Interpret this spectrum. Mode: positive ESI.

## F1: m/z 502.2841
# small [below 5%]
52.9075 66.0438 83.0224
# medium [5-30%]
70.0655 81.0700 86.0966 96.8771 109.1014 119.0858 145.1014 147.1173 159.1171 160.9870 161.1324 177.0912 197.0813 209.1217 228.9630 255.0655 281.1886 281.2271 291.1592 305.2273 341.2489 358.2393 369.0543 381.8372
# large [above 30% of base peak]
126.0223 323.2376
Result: Ion C25H44NO7S+, likely [M+H]+ of C25H43NO7S; structure open. Estimated probability 0.93. RT 184 s.
Candidates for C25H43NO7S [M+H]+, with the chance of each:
CC(CC(=O)NCCS(=O)(=O)O)C1CCC2C3C(O)C(O)C4CC(O)CCC4(C)C3CCC12C (in silico) (0.19)
CC12CCC(O)CC1CC(O)C1C2CC(O)C2(C)C(CCCC(=O)NCCS(=O)(=O)O)CCC12 (0.03)
none of these (0.78)

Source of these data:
Organism: Mus musculus
Acquired on: Q Exactive
Preparation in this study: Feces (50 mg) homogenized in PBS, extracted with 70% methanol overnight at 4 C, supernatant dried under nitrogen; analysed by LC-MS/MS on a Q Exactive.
Sample metadata: treatment: mono-colonized with Lactobacillus gasseri; material: feces
Study: Mono-Colonized GF Reporter Mice
Keywords: Germ-free, Mouse
